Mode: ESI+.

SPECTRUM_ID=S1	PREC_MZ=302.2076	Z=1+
mz=53.029; ab=5.43,
mz=70.066; ab=9.01; annotation=C4H8N+,
mz=72.081; ab=71.09; annotation=C4H10N+,
mz=75.957; ab=6.43,
mz=83.039; ab=7.06,
mz=84.081; ab=11.99; annotation=C5H10N+,
mz=86.097; ab=77.10; annotation=C5H12N+,
mz=98.060; ab=11.02; annotation=C5H8NO+,
mz=112.087; ab=7.23; annotation=C5H10N3+ (C9H18O4 lost),
mz=129.102; ab=8.88; annotation=C6H13N2O+ (C8H15NO3 lost),
mz=132.103; ab=7.69; annotation=C6H14NO2+ (C8H14N2O2 lost),
mz=135.001; ab=7.21,
mz=159.113; ab=100.00; annotation=C7H15N2O2+ (C7H13NO2 lost),
mz=170.123; ab=6.85,
mz=185.165; ab=53.96; annotation=C10H21N2O+ (C4H7NO3 lost),
mz=186.169; ab=9.91,
mz=187.109; ab=23.17; annotation=C8H15N2O3+ (C6H13NO lost),
mz=203.140; ab=9.44; annotation=C9H19N2O3+ (C5H9NO lost),
mz=213.160; ab=24.41; annotation=C11H21N2O2+ (C3H7NO2 lost),
mz=217.134; ab=22.31; annotation=C13H17N2O+ (CH11NO3 lost),
mz=245.129; ab=89.99,
mz=287.151; ab=14.21
END
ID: Ion C14H28N3O4+, likely [M+H]+ of C14H27N3O4; structure open. Observed at 48 s.

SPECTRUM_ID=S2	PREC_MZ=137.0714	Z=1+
mz=55.935; ab=6.43,
mz=65.039; ab=2.53; annotation=C5H5+ (C2H4N2O lost),
mz=67.055; ab=3.28; annotation=C5H7+ (C2H2N2O lost),
mz=72.937; ab=3.05,
mz=81.070; ab=6.73; annotation=C6H9+ (CN2O lost),
mz=82.065; ab=8.40; annotation=C5H8N+ (C2HNO lost),
mz=91.054; ab=18.37,
mz=92.057; ab=3.10,
mz=93.070; ab=3.22,
mz=94.065; ab=3.56; annotation=C6H8N+ (HNCO lost),
mz=95.049; ab=4.60; annotation=C6H7O+ (CH2N2 lost),
mz=95.060; ab=33.37; annotation=C5H7N2+ (C2H2O lost),
mz=95.086; ab=2.62,
mz=96.045; ab=19.24; annotation=C5H6NO+ (C2H3N lost),
mz=96.081; ab=3.62,
mz=109.065; ab=3.31,
mz=110.060; ab=15.95; annotation=C6H8NO+ (HCN lost),
mz=110.097; ab=5.71,
mz=111.056; ab=5.62; annotation=C5H7N2O+ (C2H2 lost),
mz=113.964; ab=4.75,
mz=114.971; ab=2.65,
mz=120.045; ab=5.87; annotation=C7H6NO+ (NH3 lost),
mz=121.040; ab=2.59; annotation=C6H5N2O+ (CH4 lost),
mz=121.065; ab=6.57,
mz=123.068; ab=3.73,
mz=126.055; ab=2.50,
mz=128.951; ab=12.98,
mz=137.071; ab=100.00; annotation=precursor
END
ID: The ion is C7H9N2O+. Observed at 49 s.

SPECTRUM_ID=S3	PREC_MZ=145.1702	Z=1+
mz=55.055; ab=6.54; annotation=C4H7+ (C4H14N2 lost),
mz=58.066; ab=3.78,
mz=71.050; ab=4.55,
mz=72.081; ab=40.75; annotation=C4H10N+ (C4H11N lost),
mz=84.081; ab=12.04,
mz=84.960; ab=16.08,
mz=85.029; ab=4.78,
mz=85.963; ab=3.20,
mz=86.097; ab=5.74; annotation=C5H12N+ (C3H9N lost),
mz=86.956; ab=3.49,
mz=99.044; ab=9.78,
mz=100.076; ab=11.54,
mz=100.112; ab=100.00; annotation=C6H14N+ (C2H7N lost),
mz=101.060; ab=6.70,
mz=101.116; ab=6.62,
mz=102.970; ab=4.18,
mz=103.956; ab=3.47,
mz=112.112; ab=8.09,
mz=118.968; ab=4.35,
mz=121.966; ab=19.64,
mz=122.020; ab=45.56,
mz=123.965; ab=5.34,
mz=128.020; ab=6.95,
mz=128.071; ab=5.23,
mz=128.107; ab=6.90,
mz=128.144; ab=4.43; annotation=C8H18N+ (NH3 lost),
mz=129.139; ab=5.06; annotation=C7H17N2+ (CH4 lost),
mz=130.087; ab=4.56
END
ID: Ion C8H21N2+, likely [M+H]+ of C8H20N2; structure open. Observed at 54 s.

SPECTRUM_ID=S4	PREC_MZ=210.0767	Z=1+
mz=70.066; ab=18.85; annotation=C4H8N+ (C6H4O4 lost),
mz=80.948; ab=10.94,
mz=86.097; ab=9.60,
mz=87.044; ab=26.61; annotation=C4H7O2+ (C6H5NO2 lost),
mz=93.070; ab=9.28; annotation=C7H9+ (C3H3NO4 lost),
mz=120.081; ab=10.46; annotation=C8H10N+ (C2H2O4 lost),
mz=137.060; ab=8.64; annotation=C8H9O2+ (C2H3NO2 lost),
mz=137.097; ab=9.17,
mz=146.060; ab=16.72; annotation=C9H8NO+ (CH2O2 + H2O lost),
mz=148.076; ab=9.03; annotation=C9H10NO+ (CH2O3 lost),
mz=149.060; ab=9.36; annotation=C9H9O2+ (CH3NO2 lost),
mz=151.039; ab=13.34; annotation=C8H7O3+ (C2H5NO lost),
mz=151.076; ab=11.41; annotation=C9H11O2+ (CHNO2 lost),
mz=152.035; ab=29.57; annotation=C7H6NO3+ (C3H6O lost),
mz=153.042; ab=15.91; annotation=C7H7NO3+•,
mz=164.071; ab=8.80; annotation=C9H10NO2+ (CH2O2 lost),
mz=164.108; ab=9.14,
mz=170.045; ab=14.23; annotation=C7H8NO4+ (C3H4 lost),
mz=174.056; ab=35.64; annotation=C10H8NO2+ (2 H2O lost),
mz=175.097; ab=12.45,
mz=187.917; ab=9.00,
mz=192.066; ab=100.00; annotation=C10H10NO3+ (H2O lost),
mz=192.102; ab=10.83,
mz=193.070; ab=9.43,
mz=193.098; ab=8.33,
mz=193.931; ab=11.55,
mz=194.045; ab=23.03; annotation=C9H8NO4+ (CH4 lost),
mz=210.077; ab=37.67; annotation=precursor
END
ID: Ion C10H12NO4+, likely [M+H]+ of C10H11NO4; structure open. Observed at 54 s.
Structure candidates for C10H11NO4 [M+H]+, most likely first: 13% CC(=O)CNc1cc(C(=O)O)ccc1O; 87% other

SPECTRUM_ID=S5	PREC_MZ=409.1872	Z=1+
mz=72.081; ab=1.03,
mz=91.888; ab=1.06,
mz=122.998; ab=1.01,
mz=136.076; ab=1.34,
mz=144.081; ab=3.19,
mz=146.060; ab=18.26; annotation=C9H8NO+,
mz=159.092; ab=3.51,
mz=188.071; ab=100.00; annotation=C11H10NO2+,
mz=189.075; ab=14.56,
mz=199.816; ab=1.06,
mz=205.098; ab=28.47; annotation=C11H13N2O2+,
mz=206.101; ab=3.99
END
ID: The ion is C22H25N4O4+. Observed at 58 s.
Structure candidates for C11H12N2O2 [2M+H]+, most likely first: 30% Tryptophan, NC(Cc1c[nH]c2ccccc12)C(=O)O; 70% other

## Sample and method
Sample origin: Homo sapiens
Acquired on: Q Exactive
Study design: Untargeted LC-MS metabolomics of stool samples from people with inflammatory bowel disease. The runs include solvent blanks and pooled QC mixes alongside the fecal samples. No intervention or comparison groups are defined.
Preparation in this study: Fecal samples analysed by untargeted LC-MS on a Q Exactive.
Material: feces
Clinical group: inflammatory bowel disease
Project: IBD Stool Samples Metabolomics
Tags: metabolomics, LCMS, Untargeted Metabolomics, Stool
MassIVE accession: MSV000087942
